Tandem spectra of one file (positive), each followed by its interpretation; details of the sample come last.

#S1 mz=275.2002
strong (>30%): 275.200 [C18H27O2+ precursor]
medium (5-30%): 55.055 [C4H7+] 67.054 [C5H7+] 69.070 [C5H9+] 79.054 [C6H7+ (C12H20O2 lost)] 81.070 [C6H9+ (C12H18O2 lost)] 91.054 [C7H7+ (C11H20O2 lost)] 93.070 [C7H9+ (C11H18O2 lost)] 95.085 [C7H11+ (C11H16O2 lost)] 105.070 [C8H9+ (C10H18O2 lost)] 107.085 [C8H11+ (C10H16O2 lost)] 109.101 [C8H13+ (C10H14O2 lost)] 117.070 [C9H9+ (C9H18O2 lost)] 119.086 [C9H11+ (C9H16O2 lost)] 121.101 [C9H13+ (C9H14O2 lost)] 131.085 [C10H11+ (C8H16O2 lost)] 133.101 [C10H13+ (C8H14O2 lost)] 145.101 [C11H13+ (C7H14O2 lost)] 147.117 [C11H15+ (C7H12O2 lost)] 159.117 [C12H15+ (C6H12O2 lost)] 161.132 [C12H17+ (C6H10O2 lost)] 173.132 [C13H17+ (C5H10O2 lost)] 257.190 [C18H25O+ (H2O lost)]
weak (<5%): 83.086 [C6H11+ (C12H16O2 lost)] 97.101 [C7H13+ (C11H14O2 lost)] 121.065 [C8H9O+ (C10H18O lost)] 135.080 [C9H11O+ (C9H16O lost)] 135.117 [C10H15+ (C8H12O2 lost)] 149.096 [C10H13O+ (C8H14O lost)] 163.112 [C11H15O+ (C7H12O lost)] 171.117 [C13H15+ (C5H12O2 lost)] 175.112 [C12H15O+ (C6H12O lost)] 177.128 [C12H17O+ (C6H10O lost)] 183.116 229.196 [C17H25+ (CH2O2 lost)] 239.179 [C18H23+ (2 H2O lost)]
Which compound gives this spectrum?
The ion is C18H27O2+. Elutes at 234 s.

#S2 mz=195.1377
strong (>30%): 58.066 79.054 [C6H7+ (C6H12O2 lost)] 93.070 [C7H9+ (C5H10O2 lost)] 107.086 [C8H11+ (C4H8O2 lost)] 113.964 131.974 135.044 135.117 [C10H15+ (C2H4O2 lost)]
medium (5-30%): 57.070 [C4H9+ (C8H10O2 lost)] 67.055 [C5H7+ (C7H12O2 lost)] 69.070 [C5H9+ (C7H10O2 lost)] 71.952 72.937 81.070 [C6H9+ (C6H10O2 lost)] 83.049 [C5H7O+ (C7H12O lost)] 95.086 [C7H11+ (C5H8O2 lost)] 97.065 [C6H9O+ (C6H10O lost)] 107.049 [C7H7O+ (C5H12O lost)] 112.978 121.065 [C8H9O+ (C4H10O lost)] 121.101 [C9H13+ (C3H6O2 lost)] 125.060 [C7H9O2+ (C5H10 lost)] 130.989 133.101 [C10H13+ (C2H6O2 lost)] 135.080 [C9H11O+ (C3H8O lost)] 136.048 137.096 [C9H13O+ (C3H6O lost)] 139.075 [C8H11O2+ (C4H8 lost)] 149.132 [C11H17+ (CH2O2 lost)] 153.055 159.117 [C12H15+ (2 H2O lost)] 164.030 173.035 177.054 177.127 [C12H17O+ (H2O lost)] 195.138 [C12H19O2+ precursor]
What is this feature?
The ion is C12H19O2+. Possibly formed in the source. Elutes at 234 s.

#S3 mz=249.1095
strong (>30%): 249.110 [C12H18NaO4+ precursor]
medium (5-30%): 67.054 [C5H7+ (C7H11NaO4 lost)] 69.070 [C5H9+ (C7H9NaO4 lost)] 79.054 [C6H7+ (C6H11NaO4 lost)] 81.070 [C6H9+ (C6H9NaO4 lost)] 91.054 [C7H7+ (C5H11NaO4 lost)] 93.070 [C7H9+ (C5H9NaO4 lost)] 95.086 [C7H11+ (C5H7NaO4 lost)] 105.070 [C8H9+ (C4H9NaO4 lost)] 107.086 [C8H11+ (C4H7NaO4 lost)] 109.101 [C8H13+ (C4H5NaO4 lost)] 119.086 [C9H11+ (C3H7NaO4 lost)] 121.065 [C8H9O+ (C4H9NaO3 lost)] 121.101 [C9H13+ (C3H5NaO4 lost)] 131.086 [C10H11+ (C2H7NaO4 lost)] 133.101 [C10H13+ (C2H5NaO4 lost)] 135.117 [C10H15+ (C2H3NaO4 lost)] 143.086 [C11H11+ (CH7NaO4 lost)] 145.101 [C11H13+ (CH5NaO4 lost)] 147.117 [C11H15+ (CH3NaO4 lost)] 189.164 231.139 231.174
weak (<5%): 95.049 [C6H7O+ (C6H11NaO3 lost)] 97.065 [C6H9O+ (C6H9NaO3 lost)] 107.049 [C7H7O+ (C5H11NaO3 lost)] 109.065 [C7H9O+ (C5H9NaO3 lost)] 123.080 [C8H11O+ (C4H7NaO3 lost)] 129.070 [C10H9+ (C2H9NaO4 lost)] 133.065 [C9H9O+ (C3H9NaO3 lost)] 157.101 [C12H13+ (H5NaO4 lost)] 159.080 [C11H11O+ (CH7NaO3 lost)] 171.116 187.075 189.091 [C12H13O2+ (H5NaO2 lost)] 203.143
What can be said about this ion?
C12H18NaO4+; most likely C12H18O4 as [M+Na]+. No structure assigned. Elutes at 235 s.

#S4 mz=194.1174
strong (>30%): 135.044 [C8H7O2+ (C3H9N lost)] 194.118 [C11H16NO2+ precursor]
medium (5-30%): 58.066 [C3H8N+ (C8H8O2 lost)] 71.952 133.101 [C10H13+ (CH3NO2 lost)]
weak (<5%): 67.055 79.054 [C6H7+ (C5H9NO2 lost)] 81.034 [C5H5O+ (C6H11NO lost)] 81.070 [C6H9+ (C5H7NO2 lost)] 91.054 [C7H7+ (C4H9NO2 lost)] 93.070 [C7H9+ (C4H7NO2 lost)] 95.049 95.086 [C7H11+ (C4H5NO2 lost)] 105.070 [C8H9+ (C3H7NO2 lost)] 107.049 [C7H7O+ (C4H9NO lost)] 107.086 111.968 119.085 121.101 130.989 133.065 135.080 135.117 [C10H15+ (CHNO2 lost)] 136.047 137.096 147.117 149.060 149.132 161.060 175.112 175.149
Which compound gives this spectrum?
The ion is C11H16NO2+. Elutes at 236 s.
Structure candidates for C11H16NO2 [M]+, most likely first: 30% (4-carboxyphenyl)methyl-trimethylazanium, C[N+](C)(C)Cc1ccc(C(=O)O)cc1; 70% other

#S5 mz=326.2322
strong (>30%): 86.097 [C5H12N+] 132.102 [C6H14NO2+ (C12H18O2 lost)]
medium (5-30%): 69.070 [C5H9+] 79.054 [C6H7+] 81.070 [C6H9+] 83.049 [C5H7O+] 93.070 [C7H9+] 95.085 [C7H11+] 107.086 [C8H11+] 109.101 [C8H13+] 121.101 [C9H13+] 128.107 [C7H14NO+ (C11H18O3 lost)] 133.101 [C10H13+ (C8H19NO4 lost)] 135.117 [C10H15+ (C8H17NO4 lost)] 149.132 [C11H17+ (C7H15NO4 lost)] 153.128 [C10H17O+ (C8H15NO3 lost)] 159.117 177.127 [C12H17O+ (C6H15NO3 lost)] 195.138 [C12H19O2+ (C6H13NO2 lost)] 205.049 262.217 [C17H28NO+ (CH2O2 + H2O lost)] 280.227 [C17H30NO2+ (CH2O2 lost)] 308.221 [C18H30NO3+ (H2O lost)] 309.111 326.233 [C18H32NO4+ precursor]
weak (<5%): 67.054 [C5H7+] 95.049 [C6H7O+] 97.065 [C6H9O+] 97.101 [C7H13+] 100.076 105.070 [C8H9+] 109.065 [C7H9O+] 117.070 119.086 [C9H11+] 123.080 [C8H11O+] 151.112 [C10H15O+ (C8H17NO3 lost)]
Identity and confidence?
Level 3: related to the [M+H]+ ion of JA-L-Ile, CCC=CCC1C(=O)CCC1CC(=O)NC(C(=O)O)C(C)CC, with +H2 (+2.0157 Da). Formula C18H31NO4, [M+H]+. The link is tentative. Elutes at 236 s.

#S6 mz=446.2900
strong (>30%): 104.053 [C4H10NS+] 118.086 [C5H12NO2+] 133.032 [C5H9O2S+] 150.058 [C5H12NO2S+]
medium (5-30%): 56.050 [C3H6N+] 67.055 [C5H7+] 69.070 [C5H9+] 81.070 [C6H9+] 95.085 [C7H11+] 102.055 [C4H8NO2+] 136.062 160.097 [C7H14NO3+]
weak (<5%): 55.055 61.011 79.054 85.101 93.070 97.101 99.080 107.085 109.101 [C8H13+] 121.101 124.076 133.101 135.080 135.117 147.117 151.062 230.175 279.233 [C18H31O2+ (C5H13NO3S lost)] 302.196
Identity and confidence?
C23H44NO5S+; most likely C23H43NO5S as [M+H]+. No structure assigned. Likely class: Carboxylic acids and derivatives. Elutes at 237 s.

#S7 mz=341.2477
strong (>30%): 341.248 [C23H33O2+ precursor]
medium (5-30%): 81.070 [C6H9+] 93.070 [C7H9+] 95.085 [C7H11+] 105.070 [C8H9+] 107.085 [C8H11+] 109.101 [C8H13+] 119.086 [C9H11+] 121.101 [C9H13+] 133.101 [C10H13+] 135.117 [C10H15+] 145.101 [C11H13+ (C12H20O2 lost)] 147.117 [C11H15+ (C12H18O2 lost)] 159.117 [C12H15+ (C11H18O2 lost)] 161.133 [C12H17+ (C11H16O2 lost)] 171.117 [C13H15+ (C10H18O2 lost)] 173.132 [C13H17+ (C10H16O2 lost)] 185.132 [C14H17+ (C9H16O2 lost)] 187.149 [C14H19+ (C9H14O2 lost)] 199.148 [C15H19+ (C8H14O2 lost)] 213.164 [C16H21+ (C7H12O2 lost)] 231.137 [C15H19O2+ (C8H14 lost)] 243.134 281.226 [C21H29+ (C2H4O2 lost)] 323.237 [C23H31O+ (H2O lost)]
weak (<5%): 67.055 [C5H7+] 109.065 [C7H9O+] 131.086 [C10H11+] 138.091 157.101 [C12H13+ (C11H20O2 lost)] 175.148 [C13H19+ (C10H14O2 lost)] 179.106 [C11H15O2+ (C12H18 lost)] 197.132 [C15H17+ (C8H16O2 lost)] 213.128 [C15H17O+ (C8H16O lost)] 279.210 [C21H27+ (C2H6O2 lost)] 305.224
Which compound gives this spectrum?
The ion is C23H33O2+. Elutes at 237 s.

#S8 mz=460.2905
strong (>30%): 84.045 [C4H6NO+] 130.050 [C5H8NO3+]
medium (5-30%): 69.070 [C5H9+] 81.070 [C6H9+] 83.086 [C6H11+] 84.081 [C5H10N+] 93.070 [C7H9+] 95.085 [C7H11+] 102.055 [C4H8NO2+] 107.085 [C8H11+] 125.096 [C8H13O+] 148.060 [C5H10NO4+] 149.132 [C11H17+] 161.133 [C12H17+] 165.127 [C11H17O+] 277.216 [C18H29O2+ (C5H13NO6 lost)] 295.226 [C18H31O3+ (C5H11NO5 lost)]
weak (<5%): 67.055 [C5H7+] 97.101 [C7H13+] 99.080 [C6H11O+] 105.070 [C8H9+] 106.050 109.101 [C8H13+] 119.085 120.081 [C8H10N+] 121.101 [C9H13+] 130.086 133.101 [C10H13+] 135.117 [C10H15+] 147.117 [C11H15+] 151.112 [C10H15O+] 159.117 [C12H15+] 163.111
Identity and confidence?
C23H42NO8+; most likely C23H41NO8 as [M+H]+. No structure assigned. Likely class: Carboxylic acids and derivatives. Elutes at 238 s.

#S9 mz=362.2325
strong (>30%): 231.138 [C15H19O2+ (C6H13NO2 lost)]
medium (5-30%): 86.097 [C5H12N+] 131.086 [C10H11+] 159.081 [C11H11O+] 185.096 [C13H13O+ (C8H19NO3 lost)] 185.132 [C14H17+ (C7H15NO4 lost)] 203.143 [C14H19O+ (C7H13NO3 lost)] 213.128 [C15H17O+ (C6H15NO3 lost)] 232.141 362.235 [C21H32NO4+ precursor]
weak (<5%): 91.054 105.033 105.070 107.049 107.086 109.101 119.086 [C9H11+] 129.070 132.102 133.101 143.086 [C11H11+] 157.101 [C12H13+] 159.117 316.227 [C20H30NO2+ (CH2O2 lost)] 344.223
What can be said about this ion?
C21H32NO4+; most likely C21H31NO4 as [M+H]+. No structure assigned. Elutes at 238 s.

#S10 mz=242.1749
strong (>30%): 224.165 [C13H22NO2+ (H2O lost)] 242.175 [C13H24NO3+ precursor]
medium (5-30%): 67.055 [C5H7+ (C8H17NO3 lost)] 70.065 [C4H8N+ (C9H16O3 lost)] 88.076 [C4H10NO+ (C9H14O2 lost)] 98.060 [C5H8NO+ (C8H16O2 lost)] 109.101 [C8H13+ (C5H11NO3 lost)] 114.055 [C5H8NO2+ (C8H16O lost)]
weak (<5%): 55.054 56.050 69.070 [C5H9+ (C8H15NO3 lost)] 71.074 81.070 [C6H9+ (C7H15NO3 lost)] 91.054 93.070 [C7H9+ (C6H15NO3 lost)] 95.086 [C7H11+ (C6H13NO3 lost)] 96.081 100.076 107.086 [C8H11+ (C5H13NO3 lost)] 108.081 [C7H10N+ (C6H14O3 lost)] 111.117 137.096 147.117 157.101 [C12H13+ (CH11NO3 lost)] 159.117 164.144 171.116 173.133 177.883 183.118 185.133 188.145 197.132 206.155 214.182 225.168
Best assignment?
The ion is C13H24NO3+. Elutes at 238 s.

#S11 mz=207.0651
strong (>30%): 91.054 [C7H7+ (C4H4O4 lost)] 119.049 [C8H7O+ (C3H4O3 lost)] 147.044 [C9H7O2+ (C2H4O2 lost)] 164.047 [C9H8O3+•] 175.039 [C10H7O3+ (CH4O lost)] 179.070 [C10H11O3+ (CO lost)] 207.065 [C11H11O4+ precursor]
medium (5-30%): 84.960 93.070 [C7H9+ (C4H2O4 lost)] 105.070 [C8H9+ (C3H2O4 lost)] 119.086 [C9H11+ (C2O4 lost)] 121.064 [C8H9O+ (C3H2O3 lost)] 123.044 [C7H7O2+ (C4H4O2 lost)] 136.052 143.997 147.117 149.023 [C8H5O3+ (C3H6O lost)] 151.075 [C9H11O2+ (C2O2 lost)] 161.096 161.132 162.055 189.127 192.042 [C10H8O4+•]
weak (<5%): 79.054 [C6H7+ (C5H4O4 lost)] 81.070 95.049 [C6H7O+ (C5H4O3 lost)] 95.085 107.085 123.080 [C8H11O+ (C3O3 lost)] 125.987 133.101 146.036 147.081 149.060 [C9H9O2+ (C2H2O2 lost)] 174.031 189.163
Which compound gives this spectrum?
The ion is C11H11O4+. Likely class: Cinnamic acids and derivatives. Elutes at 239 s.

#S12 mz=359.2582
strong (>30%): 341.248 [C23H33O2+ (H2O lost)]
medium (5-30%): 67.055 [C5H7+] 81.070 [C6H9+] 93.070 [C7H9+] 95.086 [C7H11+] 105.070 [C8H9+] 107.086 [C8H11+] 109.101 [C8H13+] 119.086 [C9H11+] 121.101 [C9H13+] 131.085 [C10H11+] 133.101 [C10H13+] 135.117 [C10H15+] 145.101 [C11H13+] 147.117 [C11H15+] 157.101 [C12H13+] 159.117 [C12H15+] 161.133 [C12H17+ (C11H18O3 lost)] 171.117 [C13H15+ (C10H20O3 lost)] 173.133 [C13H17+ (C10H18O3 lost)] 175.148 [C13H19+ (C10H16O3 lost)] 185.132 [C14H17+ (C9H18O3 lost)] 187.148 [C14H19+ (C9H16O3 lost)] 197.132 [C15H17+ (C8H18O3 lost)] 199.148 [C15H19+ (C8H16O3 lost)] 213.127 [C15H17O+ (C8H18O2 lost)] 213.164 [C16H21+ (C7H14O3 lost)] 231.138 [C15H19O2+ (C8H16O lost)] 281.226 [C21H29+ (C2H6O3 lost)] 295.243 [C22H31+ (CH2O2 + H2O lost)] 305.225 [C23H29+ (3 H2O lost)] 323.236 [C23H31O+ (2 H2O lost)] 342.251 359.259 [C23H35O3+ precursor]
weak (<5%): 233.153 [C15H21O2+ (C8H14O lost)] 299.201 [C20H27O2+ (C3H8O lost)]
Annotation?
The ion is C23H35O3+. Likely class: Steroids and steroid derivatives. Elutes at 240 s.

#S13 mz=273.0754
strong (>30%): 107.049 [C7H7O+ (C8H6O4 lost)] 123.044 [C7H7O2+ (C8H6O3 lost)] 151.039 [C8H7O3+ (C7H6O2 lost)] 179.034 [C9H7O4+ (C6H6O lost)] 273.076 [C15H13O5+ precursor]
medium (5-30%): 79.055 [C6H7+ (C9H6O5 lost)] 81.070 93.070 [C7H9+ (C8H4O5 lost)] 95.049 [C6H7O+ (C9H6O4 lost)] 95.085 105.070 [C8H9+ (C7H4O5 lost)] 107.086 117.070 [C9H9+ (C6H4O5 lost)] 119.085 121.101 131.086 133.101 143.086 [C11H11+ (C4H2O5 lost)] 145.101 147.080 153.018 [C7H5O4+ (C8H8O lost)] 157.101 [C12H13+ (C3O5 lost)] 159.117 161.096 171.116 213.164 227.070 [C14H11O3+ (CH2O2 lost)] 245.081 [C14H13O4+ (CO lost)] 245.191 255.065 [C15H11O4+ (H2O lost)] 255.174
weak (<5%): 67.055 [C5H7+] 91.054 [C7H7+ (C8H6O5 lost)] 124.047 175.112 227.180
Best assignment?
C15H13O5+; most likely C15H12O5 as [M+H]+. No structure assigned. Likely class: Isoflavonoids. Elutes at 242 s.
Structure candidates for C15H12O5 [M+H]+, most likely first: 52% BIDD:ER0071, O=C1c2c(O)cc(O)cc2OCC1c1ccc(O)cc1; 18% 6-Hydroxydihydrodaidzein, O=C1c2cc(O)c(O)cc2OCC1c1ccc(O)cc1; 5% 8-Hydroxydihydrodaidzein, O=C1c2ccc(O)c(O)c2OCC1c1ccc(O)cc1; 4% 7,8-dihydroxy-3-(4-hydroxyphenyl)-3,4-dihydrochromen-2-one, O=C1Oc2c(ccc(O)c2O)CC1c1ccc(O)cc1; 21% other

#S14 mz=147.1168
strong (>30%): 91.054 [C7H7+ (C4H8 lost)] 105.070 [C8H9+ (C3H6 lost)] 119.086 [C9H11+ (C2H4 lost)] 147.117 [C11H15+ precursor]
medium (5-30%): 67.055 [C5H7+ (C6H8 lost)] 79.054 [C6H7+ (C5H8 lost)] 81.070 [C6H9+ (C5H6 lost)] 84.045 93.070 [C7H9+ (C4H6 lost)] 123.964
weak (<5%): 55.055 [C4H7+ (C7H8 lost)] 69.070 [C5H9+ (C6H6 lost)] 84.081 92.058 106.073 117.070 119.049 120.089 130.050 145.101
What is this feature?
The ion is C11H15+. Elutes at 243 s.

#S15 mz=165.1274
strong (>30%): 81.070 [C6H9+ (C5H8O lost)] 121.101 [C9H13+ (C2H4O lost)] 147.117 [C11H15+ (H2O lost)] 165.127 [C11H17O+ precursor]
medium (5-30%): 67.055 [C5H7+ (C6H10O lost)] 79.054 [C6H7+ (C5H10O lost)] 83.049 [C5H7O+ (C6H10 lost)] 91.054 [C7H7+ (C4H10O lost)] 93.070 [C7H9+ (C4H8O lost)] 95.049 [C6H7O+ (C5H10 lost)] 95.086 [C7H11+ (C4H6O lost)] 97.065 [C6H9O+ (C5H8 lost)] 105.070 [C8H9+ (C3H8O lost)] 107.086 [C8H11+ (C3H6O lost)] 109.065 [C7H9O+ (C4H8 lost)] 119.086 [C9H11+ (C2H6O lost)] 120.081 123.080 [C8H11O+ (C3H6 lost)] 123.117 [C9H15+ (C2H2O lost)] 148.120
weak (<5%): 55.055 [C4H7+ (C7H10O lost)] 57.034 [C3H5O+ (C8H12 lost)] 69.034 69.070 [C5H9+ (C6H8O lost)] 85.065 109.101 [C8H13+ (C3H4O lost)] 120.089 122.104 123.044 137.060 137.096 [C9H13O+ (C2H4 lost)] 142.967
Identity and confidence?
The ion is best explained as C11H17O+. Elutes at 243 s.

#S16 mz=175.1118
strong (>30%): 119.085 [C9H11+ (C3H4O lost)] 133.101 [C10H13+ (C2H2O lost)] 175.112 [C12H15O+ precursor]
medium (5-30%): 67.054 [C5H7+ (C7H8O lost)] 79.054 [C6H7+ (C6H8O lost)] 81.070 [C6H9+ (C6H6O lost)] 91.054 [C7H7+ (C5H8O lost)] 93.070 [C7H9+ (C5H6O lost)] 95.085 [C7H11+ (C5H4O lost)] 105.070 [C8H9+ (C4H6O lost)] 119.049 [C8H7O+ (C4H8 lost)] 129.070 [C10H9+ (C2H6O lost)] 131.086 [C10H11+ (C2H4O lost)] 133.065 [C9H9O+ (C3H6 lost)] 147.080 [C10H11O+ (C2H4 lost)] 147.117 [C11H15+ (CO lost)] 157.101 [C12H13+ (H2O lost)] 160.052
weak (<5%): 55.055 69.070 [C5H9+ (C7H6O lost)] 70.065 77.982 83.086 [C6H11+ (C6H4O lost)] 85.028 115.055 [C9H7+ (C3H8O lost)] 116.071 117.070 [C9H9+ (C3H6O lost)] 130.065 135.044 142.077 146.060 147.044 160.087
Best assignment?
The ion is C12H15O+. Possibly formed in the source. Elutes at 244 s.

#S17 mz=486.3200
strong (>30%): 486.322 [C29H44NO5+ precursor]
weak (<5%): 59.049 [C3H7O+] 70.065 [C4H8N+] 81.070 [C6H9+] 84.081 [C5H10N+] 85.028 [C4H5O2+] 93.070 [C7H9+] 95.050 [C6H7O+] 95.085 [C7H11+] 105.070 [C8H9+] 107.086 [C8H11+] 109.065 [C7H9O+] 109.101 [C8H13+] 119.085 [C9H11+] 121.101 [C9H13+] 123.080 [C8H11O+] 125.096 [C8H13O+] 133.101 [C10H13+] 135.117 [C10H15+] 137.096 [C9H13O+] 145.101 [C11H13+] 147.117 [C11H15+] 157.101 [C12H13+] 159.117 [C12H15+] 161.096 [C11H13O+] 161.133 [C12H17+] 170.118 [C9H16NO2+] 177.091 [C11H13O2+] 183.117 [C14H15+] 185.132 [C14H17+] 196.133 [C11H18NO2+] 197.134 235.156 [C14H21NO2+•] 275.163 341.211 [C22H29O3+ (C7H15NO2 lost)] 468.312 [C29H42NO4+ (H2O lost)]
What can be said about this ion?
Tentative composition C29H44NO5+. Elutes at 245 s.

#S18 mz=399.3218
strong (>30%): 72.081 [C4H10N+] 363.301 [C22H39N2O2+ (2 H2O lost)] 381.312 [C22H41N2O3+ (H2O lost)]
medium (5-30%): 55.055 [C4H7+] 67.055 [C5H7+] 69.070 [C5H9+] 70.065 [C4H8N+] 73.065 [C4H9O+] 79.054 [C6H7+] 81.070 [C6H9+] 85.029 [C4H5O2+] 89.108 [C4H13N2+] 93.070 [C7H9+] 95.086 [C7H11+] 98.060 [C5H8NO+] 105.070 [C8H9+] 107.085 [C8H11+] 109.101 [C8H13+] 119.086 [C9H11+] 121.101 [C9H13+] 131.085 [C10H11+] 133.101 [C10H13+] 135.117 [C10H15+] 145.101 [C11H13+] 147.117 [C11H15+] 149.132 [C11H17+] 159.117 [C12H15+] 161.133 [C12H17+] 167.071 [C9H11O3+] 257.190 265.217 [C17H29O2+ (C5H14N2O2 lost)] 346.274 [C22H36NO2+ (2 H2O + NH3 lost)] 364.282 382.315 399.323 [C22H43N2O4+ precursor]
weak (<5%): 229.195
Annotation?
C22H43N2O4+; most likely C22H42N2O4 as [M+H]+. No structure assigned. Elutes at 246 s.

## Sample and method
Species: Homo sapiens
MS platform: Q Exactive
Preparation in this study: Fecal samples resuspended in 5 or 50 percent ACN or MeOH; Q Exactive LC-MS/MS.
Material: feces
Extract: 5% acetonitrile
Data set: Fecal characterization test dataset
MassIVE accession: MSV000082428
